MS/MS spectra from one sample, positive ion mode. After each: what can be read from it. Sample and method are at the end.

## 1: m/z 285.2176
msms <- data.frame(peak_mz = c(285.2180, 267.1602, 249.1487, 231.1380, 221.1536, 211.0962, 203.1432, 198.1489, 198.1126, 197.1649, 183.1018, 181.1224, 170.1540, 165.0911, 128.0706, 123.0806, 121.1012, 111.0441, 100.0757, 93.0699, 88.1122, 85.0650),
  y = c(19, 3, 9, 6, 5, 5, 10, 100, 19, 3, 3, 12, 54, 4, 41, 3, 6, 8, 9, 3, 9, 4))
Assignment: Tentative composition C15H29N2O3+. Confidence 0.59. Retention time: 339 s.
Peak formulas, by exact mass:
- 85.0650: C5H9O+
- 88.1122: C5H14N+
- 100.0757: C5H10NO+
- 111.0441: C6H7O2+
- 121.1012: C9H13+
- 170.1540: C10H20NO+
- 181.1224: C11H17O2+
- 198.1126: C10H16NO3+ (loss of C5H13N)
- 198.1489: C11H20NO2+ (loss of C4H9NO)
- 203.1432: C14H19O+ (loss of CH10N2O2)
- 221.1536: C14H21O2+ (loss of CH8N2O)
- 285.2180: precursor

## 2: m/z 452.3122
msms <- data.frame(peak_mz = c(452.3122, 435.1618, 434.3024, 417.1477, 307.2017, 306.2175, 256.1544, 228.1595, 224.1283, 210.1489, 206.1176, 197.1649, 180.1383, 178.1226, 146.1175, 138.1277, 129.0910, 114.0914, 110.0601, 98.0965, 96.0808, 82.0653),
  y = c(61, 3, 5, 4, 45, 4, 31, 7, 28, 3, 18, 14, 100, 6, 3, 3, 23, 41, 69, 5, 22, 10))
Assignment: Tentative composition C24H42N3O5+. Confidence 0.84. Retention time: 341 s.
Peak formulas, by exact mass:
- 82.0653: C5H8N+
- 96.0808: C6H10N+
- 98.0965: C6H12N+
- 110.0601: C6H8NO+
- 114.0914: C6H12NO+
- 129.0910: C7H13O2+
- 178.1226: C11H16NO+
- 180.1383: C11H18NO+
- 197.1649: C11H21N2O+
- 206.1176: C12H16NO2+
- 224.1283: C12H18NO3+
- 228.1595: C12H22NO3+
- 256.1544: C13H22NO4+
- 307.2017: C17H27N2O3+
- 434.3024: C24H40N3O4+ (loss of H2O)
- 452.3122: precursor

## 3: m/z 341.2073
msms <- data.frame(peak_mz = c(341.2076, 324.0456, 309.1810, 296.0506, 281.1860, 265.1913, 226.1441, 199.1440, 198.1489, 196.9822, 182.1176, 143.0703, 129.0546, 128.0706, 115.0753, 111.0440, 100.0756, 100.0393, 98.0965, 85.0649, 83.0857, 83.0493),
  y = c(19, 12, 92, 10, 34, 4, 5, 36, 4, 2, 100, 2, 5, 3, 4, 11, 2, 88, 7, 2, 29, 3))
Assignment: Ion formula C17H29N2O5+; adduct and structure open. Confidence 0.97. Retention time: 348 s.
Peak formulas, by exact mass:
- 83.0857: C6H11+
- 98.0965: C6H12N+
- 100.0393: C4H6NO2+
- 111.0440: C6H7O2+
- 115.0753: C6H11O2+
- 129.0546: C6H9O3+
- 182.1176: C10H16NO2+
- 199.1440: C10H19N2O2+
- 226.1441: C12H20NO3+
- 281.1860: C15H25N2O3+ (loss of C2H4O2)
- 309.1810: C16H25N2O4+ (loss of CH4O)
- 341.2076: precursor

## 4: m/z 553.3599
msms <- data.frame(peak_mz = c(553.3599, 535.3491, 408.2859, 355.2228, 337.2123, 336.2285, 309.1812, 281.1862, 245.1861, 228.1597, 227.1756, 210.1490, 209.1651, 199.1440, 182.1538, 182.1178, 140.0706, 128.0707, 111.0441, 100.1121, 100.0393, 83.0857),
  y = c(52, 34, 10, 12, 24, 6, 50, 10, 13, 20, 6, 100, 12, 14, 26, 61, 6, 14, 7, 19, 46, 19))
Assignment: Likely formula C28H48N4O7 ([M+H]+, ion C28H49N4O7+). Confidence 0.95. Retention time: 336 s.
Peak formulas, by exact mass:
- 83.0857: C6H11+
- 100.0393: C4H6NO2+
- 100.1121: C6H14N+
- 111.0441: C6H7O2+
- 140.0706: C7H10NO2+
- 182.1178: C10H16NO2+
- 182.1538: C11H20NO+
- 199.1440: C10H19N2O2+
- 209.1651: C12H21N2O+
- 210.1490: C12H20NO2+
- 227.1756: C12H23N2O2+
- 228.1597: C12H22NO3+
- 245.1861: C12H25N2O3+
- 281.1862: C15H25N2O3+
- 309.1812: C16H25N2O4+
- 336.2285: C18H30N3O3+
- 337.2123: C18H29N2O4+
- 355.2228: C18H31N2O5+
- 408.2859: C22H38N3O4+
- 535.3491: C28H47N4O6+ (loss of H2O)
- 553.3599: precursor

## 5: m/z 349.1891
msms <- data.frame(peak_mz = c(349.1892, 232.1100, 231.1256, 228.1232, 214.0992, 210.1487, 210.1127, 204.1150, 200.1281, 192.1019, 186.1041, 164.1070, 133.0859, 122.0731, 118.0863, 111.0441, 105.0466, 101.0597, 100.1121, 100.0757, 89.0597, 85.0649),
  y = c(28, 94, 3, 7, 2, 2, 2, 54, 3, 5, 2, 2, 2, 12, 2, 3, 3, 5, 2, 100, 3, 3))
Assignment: Unknown. Retention time: 342 s.

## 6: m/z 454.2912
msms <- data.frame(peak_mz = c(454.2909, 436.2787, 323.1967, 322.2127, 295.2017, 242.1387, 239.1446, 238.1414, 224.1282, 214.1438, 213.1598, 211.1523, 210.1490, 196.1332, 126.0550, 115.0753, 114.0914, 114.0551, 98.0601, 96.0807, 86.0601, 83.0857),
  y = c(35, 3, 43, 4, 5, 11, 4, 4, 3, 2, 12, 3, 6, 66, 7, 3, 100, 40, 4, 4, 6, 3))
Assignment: C23H40N3O6+ fits the precursor and fragments; [M+H]+ of C23H39N3O6. Structure not assigned. Retention time: 343 s.
Peak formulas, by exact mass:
- 86.0601: C4H8NO+
- 114.0551: C5H8NO2+
- 114.0914: C6H12NO+
- 126.0550: C6H8NO2+
- 196.1332: C11H18NO2+
- 210.1490: C12H20NO2+
- 213.1598: C11H21N2O2+
- 242.1387: C12H20NO4+
- 295.2017: C16H27N2O3+
- 323.1967: C17H27N2O4+
- 454.2909: precursor

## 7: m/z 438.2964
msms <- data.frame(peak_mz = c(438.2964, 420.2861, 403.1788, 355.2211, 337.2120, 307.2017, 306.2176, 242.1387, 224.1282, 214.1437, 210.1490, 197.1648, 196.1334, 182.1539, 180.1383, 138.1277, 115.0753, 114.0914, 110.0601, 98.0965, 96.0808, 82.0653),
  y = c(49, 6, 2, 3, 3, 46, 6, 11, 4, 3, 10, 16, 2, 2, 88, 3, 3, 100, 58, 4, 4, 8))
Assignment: Ion formula C23H40N3O5+; adduct and structure open. Confidence 0.98. Retention time: 344 s.
Peak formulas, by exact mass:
- 82.0653: C5H8N+
- 110.0601: C6H8NO+
- 114.0914: C6H12NO+
- 180.1383: C11H18NO+
- 197.1648: C11H21N2O+
- 210.1490: C12H20NO2+
- 242.1387: C12H20NO4+
- 306.2176: C17H28N3O2+
- 307.2017: C17H27N2O3+
- 420.2861: C23H38N3O4+ (loss of H2O)
- 438.2964: precursor

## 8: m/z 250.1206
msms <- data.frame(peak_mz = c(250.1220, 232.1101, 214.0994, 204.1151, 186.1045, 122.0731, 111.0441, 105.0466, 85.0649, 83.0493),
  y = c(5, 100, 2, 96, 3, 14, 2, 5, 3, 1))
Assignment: Likely formula C11H20ClNO3 ([M+H]+, ion C11H21ClNO3+). Likely class: Fatty Acyls. Confidence 0.97. Retention time: 348 s.
Peak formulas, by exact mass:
- 105.0466: C5H10Cl+
- 122.0731: C5H13ClN+
- 204.1151: C10H19ClNO+ (loss of CH2O2)
- 232.1101: C11H19ClNO2+ (loss of H2O)
- 250.1220: precursor
Possible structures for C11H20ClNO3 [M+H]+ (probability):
- O=C(O)CCCCC(=O)NCCCCCCl (in silico) (0.21)
- something else (0.79)

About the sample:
Source given for the study: environmental samples
Acquired on: Q Exactive
Study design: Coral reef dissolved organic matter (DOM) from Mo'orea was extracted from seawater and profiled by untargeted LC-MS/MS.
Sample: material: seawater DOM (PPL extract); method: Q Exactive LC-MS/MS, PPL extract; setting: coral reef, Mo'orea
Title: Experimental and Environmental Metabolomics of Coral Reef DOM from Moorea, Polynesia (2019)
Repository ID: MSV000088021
